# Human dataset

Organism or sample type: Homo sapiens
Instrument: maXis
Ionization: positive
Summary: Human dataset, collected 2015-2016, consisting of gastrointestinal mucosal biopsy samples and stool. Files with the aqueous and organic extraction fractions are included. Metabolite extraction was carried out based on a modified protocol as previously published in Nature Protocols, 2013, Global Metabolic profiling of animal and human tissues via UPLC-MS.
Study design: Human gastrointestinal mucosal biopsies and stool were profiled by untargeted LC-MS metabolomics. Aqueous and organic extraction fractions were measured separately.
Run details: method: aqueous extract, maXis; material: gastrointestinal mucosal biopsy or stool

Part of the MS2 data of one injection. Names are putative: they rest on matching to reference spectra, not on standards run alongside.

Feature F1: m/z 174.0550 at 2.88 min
128.0498|999 [C9H6N+ loss of CH2O2] 146.0595|504 [C9H8NO+ loss of CO] 132.0448|435 [C8H6NO+ loss of C2H2O] 129.0515|154 104.0497|137 [C7H6N+ loss of C3H2O2]
101.0396|126 118.0630|113 117.0568|96 147.0642|94 133.0461|64
134.0571|61 127.0593|54 172.0101|38 91.0550|37 104.0735|36
108.0081|36 102.0337|35 130.0464|35
Interpretation: Composition C10H8NO2+; not identified further. Class: Indoles and derivatives. Confidence 1.00.
Candidates for C10H9NO3 [M+H-H2O]+, with the chance of each: (2-oxo-2,3-dihydro-1H-indol-3-yl)acetic acid, O=C(O)CC1C(O)=Nc2ccccc21: 0.30 | something else: 0.70

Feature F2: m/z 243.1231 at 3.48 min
119.0863|999 [C9H11+ loss of C3H8O5] 137.0962|689 [C9H13O+ loss of C3H6O4] 133.1011|288 [C10H13+ loss of C2H6O5] 161.0954|272 [C11H13O+ loss of CH6O4] 179.1062|240 [C11H15O2+ loss of CH2O2 + H2O]
165.0910|186 [C10H13O2+ loss of C2H6O3] 91.0553|150 105.0706|102 [C8H9+ loss of C4H10O5] 120.0902|100 117.0701|89 [C9H9+ loss of C3H10O5]
147.0794|89 [C10H11O+ loss of C2H8O4] 143.0852|78 [C11H11+ loss of CH8O5] 125.0592|65 [C7H9O2+ loss of C5H10O3] 163.1099|61 189.0875|56
121.1001|53 [C9H13+ loss of C3H6O5] 138.0987|52 135.0806|47 [C9H11O+ loss of C3H8O4]
Interpretation: C12H19O5+; most likely C12H18O5 as [M+H]+. No structure assigned. Confidence 0.96.

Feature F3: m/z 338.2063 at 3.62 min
181.0970|999 [C9H13N2O2+ loss of C8H15NO2] 196.0963|652 [C10H14NO3+ loss of C7H14N2O] 163.0865|524 [C9H11N2O+ loss of C8H17NO3] 175.1233|184 [C11H15N2+ loss of C6H13NO4] 136.0759|136 [C8H10NO+]
221.1263|120 197.0806|110 [C10H13O4+ loss of C7H15N3] 120.0819|91 164.0844|91 182.0983|91
135.0928|86 320.1959|86 [C17H26N3O3+ loss of H2O] 194.1151|67 151.0762|59 137.0606|56
161.1069|56 [C10H13N2+ loss of C7H15NO4] 208.0959|56 [C11H14NO3+ loss of C6H14N2O] 193.1337|50 [C11H17N2O+ loss of C6H11NO3]
Interpretation: Tentative composition C17H28N3O4+. Confidence 0.69.

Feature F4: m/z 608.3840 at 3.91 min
133.0859|999 [C6H13O3+] 177.1117|546 [C8H17O4+] 591.3582|433 [C26H55O14+ loss of NH3] 221.1362|292 608.3896|204 [precursor]
131.0694|140 [C6H11O3+] 136.0792|123 593.3533|123 120.0809|112 265.1620|110
606.3054|110 592.3659|96 213.1198|92 290.1296|84 236.1051|84
467.2451|82 303.1305|80 292.0912|78
Interpretation: Best structure, with high confidence: HO-PEG13-OH, OCCOCCOCCOCCOCCOCCOCCOCCOCCOCCOCCOCCOCCO (C26H54O14, [M+NH4]+). Class: Organooxygen compounds. Confidence 0.99.
Candidates for C26H54O14 [M+NH4]+, with the chance of each: HO-PEG13-OH, OCCOCCOCCOCCOCCOCCOCCOCCOCCOCCOCCOCCOCCO: 0.99 | something else: 0.01

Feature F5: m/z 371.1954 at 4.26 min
371.1956|999 [precursor] 271.1428|381 [C16H19N2O2+ loss of C5H8O2] 272.1458|76 171.0917|60 [C11H11N2+] 253.1335|51 [C16H17N2O+ loss of C5H10O3]
209.1062|50 [C14H13N2+ loss of C7H14O4] 132.0787|26 101.0603|17 [C5H9O2+] 180.1001|17 195.1484|17 [C11H19N2O+ loss of C10H8O3]
353.1866|15 [C21H25N2O3+ loss of H2O] 200.1409|15 182.0839|15 273.1514|14 257.1407|14
179.0736|14 197.1085|13 309.1567|13
Interpretation: Composition C21H27N2O4+; not identified further. Confidence 0.97.

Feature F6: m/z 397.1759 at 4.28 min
351.1696|999 [C21H23N2O3+ loss of CH2O2] 190.0857|929 [C11H12NO2+] 352.1720|256 164.0701|250 [C9H10NO2+] 118.0654|189 [C8H8N+]
191.0899|125 397.1790|108 [precursor] 117.0700|94 [C9H9+] 144.0815|66 [C10H10N+] 146.0961|56 [C10H12N+]
131.0737|51 353.1732|49 287.1632|46 211.0922|40 247.1077|38 [C13H15N2O3+ loss of C9H10O2]
162.0925|35 132.0797|35 120.0800|34 [C8H10N+]
Interpretation: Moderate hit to Benazeprilat, C1(=O)C(NC(CCc2ccccc2)C(=O)O)CCc2ccccc2N1CC(=O)O; C22H24N2O5 as [M+H]+. The formula is firmer than the structure. Class: Organic acids and derivatives > Carboxylic acids and derivatives.

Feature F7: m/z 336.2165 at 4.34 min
180.1015|999 [C10H14NO2+ loss of C9H16O2] 336.2161|459 [precursor] 282.1840|165 [C19H24NO+ loss of 3 H2O] 181.1046|101 318.2060|89 [C19H28NO3+ loss of H2O]
270.1812|81 138.0914|80 [C8H12NO+ loss of C11H18O3] 289.1515|66 166.0863|61 [C9H12NO2+ loss of C10H18O2] 283.1917|58
164.0706|55 [C9H10NO2+ loss of C10H20O2] 148.0745|55 [C9H10NO+ loss of C10H20O3] 126.0918|54 [C7H12NO+] 300.1928|53 152.0724|49
91.0554|47 194.0818|44 [C10H12NO3+ loss of C9H18O] 120.0815|41 [C8H10N+]
Interpretation: C19H30NO4+; most likely C19H29NO4 as [M+H]+. No structure assigned. Confidence 0.82.

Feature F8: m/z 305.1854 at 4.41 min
180.1019|999 [C10H14NO2+ loss of C7H11NO] 138.0914|195 [C8H12NO+ loss of C9H13NO2] 124.0763|150 [C7H10NO+ loss of C10H15NO2] 245.1647|126 [C15H21N2O+ loss of C2H4O2] 108.0821|120
166.0862|115 [C9H12NO2+ loss of C8H13NO] 162.0911|104 [C10H12NO+ loss of C7H13NO2] 121.0884|103 [C8H11N+•] 181.1056|100 159.0434|77 [C10H7O2+ loss of C7H18N2O]
120.0812|76 [C8H10N+ loss of C9H15NO3] 168.1019|53 [C9H14NO2+ loss of C8H11NO] 158.0603|50 [C10H8NO+ loss of C7H17NO2] 95.0850|38 167.0916|37
134.0985|32 122.0936|28 305.1815|28
Interpretation: Composition C17H25N2O3+; not identified further. Confidence 0.98.

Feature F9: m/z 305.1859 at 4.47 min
180.1020|999 [C10H14NO2+ loss of C7H11NO] 138.0911|182 [C8H12NO+ loss of C9H13NO2] 245.1645|175 [C15H21N2O+ loss of C2H4O2] 124.0766|159 166.0864|157 [C9H12NO2+ loss of C8H13NO]
108.0814|126 [C7H10N+ loss of C10H15NO3] 121.0889|105 [C8H11N+•] 162.0913|98 [C10H12NO+ loss of C7H13NO2] 120.0812|96 [C8H10N+ loss of C9H15NO3] 181.1049|92
95.0860|54 [C7H11+] 167.0922|44 246.1673|42 305.1863|28 [precursor] 211.0753|26
110.0974|26 122.0973|25 148.0758|24
Interpretation: Composition C17H25N2O3+; not identified further. Confidence 0.98.

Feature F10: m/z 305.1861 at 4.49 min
180.1019|999 [C10H14NO2+ loss of C7H11NO] 138.0916|192 [C8H12NO+ loss of C9H13NO2] 245.1638|169 [C15H21N2O+ loss of C2H4O2] 124.0760|143 [C7H10NO+ loss of C10H15NO2] 108.0815|137 [C7H10N+ loss of C10H15NO3]
166.0860|133 [C9H12NO2+ loss of C8H13NO] 120.0810|106 [C8H10N+ loss of C9H15NO3] 181.1051|98 162.0913|86 [C10H12NO+ loss of C7H13NO2] 121.0887|85
167.0924|49 95.0852|34 122.0959|30 246.1665|28 110.0971|27
231.1248|26 217.1689|24 168.1010|24
Interpretation: Composition C17H25N2O3+; not identified further. Confidence 0.98.

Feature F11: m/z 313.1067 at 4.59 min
267.1011|999 [C17H15O3+ loss of CH2O2] 249.0902|681 [C17H13O2+ loss of CH2O2 + H2O] 225.0902|630 [C15H13O2+ loss of C3H4O3] 221.0951|553 [C16H13O+ loss of C2H4O4] 277.0845|393 [C18H13O3+ loss of 2 H2O]
107.0485|324 [C7H7O+] 231.0791|309 295.0955|307 [C18H15O4+ loss of H2O] 268.1063|292 296.1056|280
207.0803|257 [C15H11O+ loss of C3H6O4] 256.0730|204 [C15H12O4+•] 126.0931|191 210.0681|189 [C14H10O2+•] 145.0641|186 [C10H9O+ loss of C8H8O4]
173.0597|177 [C11H9O2+ loss of C7H8O3] 250.0891|173 179.0834|150
Interpretation: C18H17O5+; most likely C18H16O5 as [M+H]+. No structure assigned. Confidence 0.85.

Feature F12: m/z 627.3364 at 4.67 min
305.1841|999 180.1013|882 [C10H14NO2+] 166.0867|312 [C9H12NO2+] 484.2417|275 [C26H34N3O6+ loss of C7H13NO2] 625.3201|210
306.1878|208 245.1631|185 627.3333|156 [precursor] 181.1039|145 344.1649|142 [C23H22NO2+]
466.2284|138 375.1557|127 [C19H23N2O6+] 136.0747|125 [C8H10NO+] 138.0920|121 [C8H12NO+] 624.0260|115
359.1624|115 301.1532|111 [C17H21N2O3+] 468.2418|108 [C30H32N2O3+•]
Interpretation: C33H47N4O8+; most likely C33H46N4O8 as [M+H]+. No structure assigned. Class: Tetrapyrroles and derivatives. Confidence 0.95.

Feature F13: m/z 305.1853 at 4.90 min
180.1022|999 [C10H14NO2+ loss of C7H11NO] 138.0915|307 [C8H12NO+ loss of C9H13NO2] 245.1639|202 [C15H21N2O+ loss of C2H4O2] 166.0859|142 [C9H12NO2+ loss of C8H13NO] 124.0756|139 [C7H10NO+ loss of C10H15NO2]
181.1040|111 120.0809|110 [C8H10N+ loss of C9H15NO3] 108.0813|105 [C7H10N+ loss of C10H15NO3] 121.0903|96 162.0923|95
110.0958|71 [C7H12N+ loss of C10H13NO3] 217.1715|62 167.0911|57 148.0740|48 122.0955|47
168.0998|45 246.1654|43 218.1141|40
Interpretation: Composition C17H25N2O3+; not identified further. Confidence 0.98.

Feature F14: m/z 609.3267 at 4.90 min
466.2316|999 [C26H32N3O5+ loss of C7H13NO2] 359.1589|619 [C19H23N2O5+] 467.2382|556 468.2466|468 345.1798|320 [C19H25N2O4+]
484.2405|319 360.1640|289 470.2637|265 [C26H36N3O5+ loss of C7H9NO2] 609.3273|258 [precursor] 486.2557|234
591.3157|229 [C33H43N4O6+ loss of H2O] 485.2495|209 [C26H35N3O6+•] 344.1718|206 [C19H24N2O4+•] 343.1638|196 [C19H23N2O4+] 593.3326|174
469.2490|144 180.1013|114 [C10H14NO2+] 299.1393|100 [C17H19N2O3+]
Interpretation: C33H45N4O7+; most likely C33H44N4O7 as [M+H]+. No structure assigned. Class: Tetrapyrroles and derivatives. Confidence 0.96.

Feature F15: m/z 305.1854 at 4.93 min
180.1014|999 [C10H14NO2+ loss of C7H11NO] 138.0919|251 [C8H12NO+ loss of C9H13NO2] 162.0914|143 [C10H12NO+ loss of C7H13NO2] 245.1638|137 [C15H21N2O+ loss of C2H4O2] 166.0867|133 [C9H12NO2+ loss of C8H13NO]
108.0804|129 [C7H10N+ loss of C10H15NO3] 181.1047|113 124.0769|103 152.0714|95 [C8H10NO2+ loss of C9H15NO] 121.0897|81
194.0789|78 120.0808|77 [C8H10N+ loss of C9H15NO3] 168.1004|64 167.0932|59 211.1213|56
164.0711|53 [C9H10NO2+ loss of C8H15NO] 126.0930|46 212.1305|41
Interpretation: Composition C17H25N2O3+; not identified further. Confidence 0.98.

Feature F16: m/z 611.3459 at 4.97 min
468.2505|999 593.3339|584 [C33H45N4O6+ loss of H2O] 344.1734|449 [C19H24N2O4+•] 469.2531|292 594.3356|217
343.1656|195 [C19H23N2O4+] 301.1550|135 [C17H21N2O3+] 345.1764|92 329.1494|59 [C18H21N2O4+] 611.3426|57 [precursor]
470.2565|54 595.3388|45 180.1020|36 486.2588|36 194.0813|32
289.1540|28 302.1573|23 331.1630|20
Interpretation: C33H47N4O7+; most likely C33H46N4O7 as [M+H]+. No structure assigned. Class: Tetrapyrroles and derivatives. Confidence 0.99.
Candidates for C33H46N4O7 [M+H]+, with the chance of each: CCC1C(C=C2NC(Cc3[nH]c(CC4NC(=O)C(C(C)O)=C4C)c(C)c3CCC(=O)O)=C(CCC(=O)O)C2C)NC(=O)C1C: 0.06 | CC=C1C(O)NC(Cc2[nH]c(C=c3[nH]c(=C(O)C4NC(=O)C(C)C4CC)c(C)c3CCC(=O)O)c(CCC(=O)O)c2C)C1C: 0.06 | something else: 0.88

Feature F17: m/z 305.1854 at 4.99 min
180.1017|999 [C10H14NO2+ loss of C7H11NO] 138.0915|203 [C8H12NO+ loss of C9H13NO2] 245.1649|146 [C15H21N2O+ loss of C2H4O2] 152.0702|143 [C8H10NO2+ loss of C9H15NO] 166.0856|133 [C9H12NO2+ loss of C8H13NO]
108.0809|129 [C7H10N+ loss of C10H15NO3] 120.0819|120 162.0910|116 [C10H12NO+ loss of C7H13NO2] 121.0898|107 124.0760|103 [C7H10NO+ loss of C10H15NO2]
211.1204|83 181.1047|79 126.0914|74 [C7H12NO+ loss of C10H13NO2] 194.0823|60 164.0701|58 [C9H10NO2+ loss of C8H15NO]
285.1584|54 231.1287|53 95.0871|52
Interpretation: Composition C17H25N2O3+; not identified further. Confidence 0.98.

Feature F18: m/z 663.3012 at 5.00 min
490.1956|999 [C27H28N3O6+ loss of C8H15NO3] 337.1169|986 [C19H17N2O4+] 325.1176|911 [C18H17N2O4+] 631.2744|910 [C34H39N4O8+ loss of CH4O] 166.0864|854 [C9H12NO2+]
180.1020|577 [C10H14NO2+] 204.0642|433 [C9H8N4O2+•] 326.1205|348 632.2763|312 522.2186|309
450.2018|307 [C25H28N3O5+] 491.1973|297 663.3000|289 [precursor] 433.1949|288 [C22H29N2O7+] 478.1913|286
466.1954|283 [C25H28N3O6+ loss of C10H15NO3] 289.1527|279 273.1227|242 [C15H17N2O3+]
Interpretation: C35H43N4O9+; most likely C35H42N4O9 as [M+H]+. No structure assigned. Class: Tetrapyrroles and derivatives. Confidence 0.94.
Candidates for C35H42N4O9 [M+H]+, with the chance of each: COC(=O)C1C(=O)c2c([nH]c(Cc3[nH]c(C=O)c(C)c3CCO)c2C)C1c1[nH]c(CC2NC(=O)C(CCO)=C2C)c(C)c1CCC(=O)O (in silico): 0.22 | something else: 0.78

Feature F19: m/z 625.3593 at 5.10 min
468.2498|999 [C26H34N3O5+ loss of C8H15NO2] 593.3333|705 [C33H45N4O6+ loss of CH4O] 344.1730|361 [C19H24N2O4+•] 469.2524|295 594.3354|206
343.1651|127 [C19H23N2O4+] 301.1537|99 [C17H21N2O3+] 345.1757|77 622.0295|72 466.2328|70 [C26H32N3O5+ loss of C8H17NO2]
329.1489|53 [C18H21N2O4+] 595.3365|52 470.2552|51 467.2379|45 623.0312|26
289.1534|25 302.1578|22 591.3142|21
Interpretation: C34H49N4O7+; most likely C34H48N4O7 as [M+H]+. No structure assigned. Class: Tetrapyrroles and derivatives. Confidence 0.94.

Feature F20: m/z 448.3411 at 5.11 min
430.3299|999 [C27H44NO3+ loss of H2O] 273.2199|372 [C19H29O+ loss of C8H17NO3] 431.3320|308 448.3399|227 [precursor] 161.1320|215 [C12H17+]
255.2099|201 [C19H27+ loss of C8H19NO4] 428.3141|126 274.2209|113 383.2928|103 [C26H39O2+ loss of CH7NO2] 156.1016|65 [C8H14NO2+]
324.1465|63 325.1514|63 128.0690|59 110.0718|51 413.3136|49
180.1037|41 432.3398|41 256.2152|40
Interpretation: Composition C27H46NO4+; not identified further. Class: Steroids and steroid derivatives. Confidence 1.00.

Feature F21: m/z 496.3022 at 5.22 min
184.0733|999 [C5H15NO4P+] 398.3376|241 202.0825|164 416.3510|159 180.1021|143 [C10H14NO2+]
315.1686|75 399.3429|57 417.3610|43 164.0672|43 185.0789|42
181.1035|41 148.0734|39 396.3230|39 203.0911|38 239.1092|38
478.2943|37 326.1512|37 345.1762|36
Interpretation: C23H47NO8P+; most likely C23H46NO8P as [M+H]+. No structure assigned. Class: Glycerophospholipids. Confidence 0.90.

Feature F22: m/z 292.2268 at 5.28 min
292.2270|999 [precursor] 274.2165|756 [C18H28NO+ loss of H2O] 275.2193|137 246.2214|132 [C17H28N+ loss of CH2O2] 120.0818|125
176.1438|76 [C12H18N+ loss of C6H12O2] 163.1360|71 107.0732|41 190.1567|38 121.0879|31
177.1478|26 164.1389|24 247.2251|23 134.0984|18 133.0887|16
Interpretation: C18H30NO2+; most likely C18H29NO2 as [M+H]+. No structure assigned. Confidence 0.99.

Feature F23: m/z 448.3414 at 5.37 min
430.3306|999 [C27H44NO3+ loss of H2O] 431.3332|310 325.1537|250 273.2205|145 [C19H29O+ loss of C8H17NO3] 128.0707|103 [C6H10NO2+]
448.3391|97 [precursor] 161.1326|95 [C12H17+] 255.2096|77 [C19H27+ loss of C8H19NO4] 432.3357|53 326.1570|42
274.2245|35 383.2904|33 428.3124|28 156.1015|28 310.1314|26
Interpretation: Composition C27H46NO4+; not identified further. Class: Steroids and steroid derivatives. Confidence 1.00.

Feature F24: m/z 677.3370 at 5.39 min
518.2477|999 324.1080|635 [C16H14N5O3+] 430.3311|591 500.2379|565 126.0900|401
273.1595|355 180.1027|352 431.1841|292 228.0843|288 659.3264|284 [C32H42F3N8O4+ loss of H2O]
516.2321|274 289.1543|267 519.2530|230 677.3343|225 [precursor] 643.3327|222
534.2449|219 532.2604|214 338.1213|210
Interpretation: Formula C32H43F3N8O5 ([M+H]+), rings plus double bonds: 14. No structure assigned.

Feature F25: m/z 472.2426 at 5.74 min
287.1382|999 [C16H19N2O3+ loss of C9H15NO3] 180.1023|475 [C10H14NO2+] 472.2425|360 [precursor] 329.1476|338 455.2318|308
454.2309|308 168.1016|275 [C9H14NO2+] 347.1580|245 126.0910|230 [C7H12NO+] 330.1431|197 [C17H20N3O4+ loss of C8H14O2]
184.0750|175 [C12H10NO+] 412.2213|169 [C23H30N3O4+ loss of C2H4O2] 345.1758|166 227.1146|154 [C11H17NO4+•] 288.1361|154 [C17H20O4+•]
394.2144|152 345.1400|143 167.0688|143 [C7H9N3O2+•]
Interpretation: C25H34N3O6+; most likely C25H33N3O6 as [M+H]+. No structure assigned. Confidence 0.91.

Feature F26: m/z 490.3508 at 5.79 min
273.2203|999 [C19H29O+] 412.3188|405 [C27H42NO2+ loss of C2H6O3] 255.2092|327 135.0805|299 [C9H11O+] 161.1323|273 [C12H17+]
443.3121|238 274.2237|220 413.3218|143 149.0965|115 [C10H13O+] 395.2921|113
159.1157|96 [C12H15+] 147.0803|94 [C10H11O+] 444.3146|94 256.2150|92 383.2924|87
180.1013|77 [C10H14NO2+] 147.1160|66 [C11H15+] 161.0966|66 [C11H13O+]
Interpretation: C29H48NO5+; most likely C29H47NO5 as [M+H]+. No structure assigned. Class: Steroids and steroid derivatives. Confidence 0.95.
Candidates for C29H47NO5 [M+H]+, with the chance of each: CC(=O)OC1CC(CO)CNC12OC1CC3C4CCC5CC(O)CCC5(C)C4CCC3(C)C1C2C (in silico): 0.10 | something else: 0.90

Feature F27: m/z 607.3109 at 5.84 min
180.1019|999 [C10H14NO2+] 303.1696|447 [C17H23N2O3+] 464.2161|346 [C26H30N3O5+ loss of C7H13NO2] 465.2229|274 589.2995|193 [C33H41N4O6+ loss of H2O]
299.1385|164 [C17H19N2O3+] 301.1540|136 [C17H21N2O3+] 484.2453|115 590.3047|90 421.2361|88 [C27H33O4+ loss of C6H10N4O3]
181.1043|87 406.2112|86 [C24H28N3O3+] 466.2292|80 348.2075|73 [C22H26N3O+] 317.1482|67 [C17H21N2O4+]
304.1710|66 182.0831|58 392.1945|57
Interpretation: C33H43N4O7+; most likely C33H42N4O7 as [M+H]+. No structure assigned. Class: Tetrapyrroles and derivatives. Confidence 0.91.

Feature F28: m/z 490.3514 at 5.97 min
430.3306|999 [C27H44NO3+ loss of C2H4O2] 490.3511|497 [precursor] 273.2203|441 [C19H29O+] 412.3193|305 [C27H42NO2+ loss of C2H6O3] 431.3333|286
383.2928|254 [C26H39O2+ loss of C3H9NO3] 161.1319|154 [C12H17+] 255.2096|151 [C19H27+] 472.3406|151 [C29H46NO4+ loss of H2O] 413.3213|93
384.2953|84 274.2234|76 165.0904|47 [C10H13O2+] 473.3427|45 161.0953|44 [C11H13O+]
432.3357|44 121.0646|42 [C8H9O+] 178.1227|37
Interpretation: Composition C29H48NO5+; not identified further. Class: Steroids and steroid derivatives. Confidence 1.00.

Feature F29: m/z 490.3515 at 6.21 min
430.3295|999 [C27H44NO3+ loss of C2H4O2] 273.2202|778 [C19H29O+] 412.3197|479 [C27H42NO2+ loss of C2H6O3] 490.3491|426 [precursor] 428.3142|355 [C27H42NO3+ loss of C2H6O2]
255.2103|341 [C19H27+] 161.1323|332 [C12H17+] 271.2043|309 [C19H27O+] 383.2914|296 431.3320|263
472.3391|189 274.2231|166 488.3372|150 410.3029|143 [C24H42O5+•] 429.3179|135
413.3210|129 381.2777|120 [C26H37O2+ loss of C3H11NO3] 135.0804|111 [C9H11O+]
Interpretation: Tentative composition C29H48NO5+. Class: Steroids and steroid derivatives. Confidence 0.88.
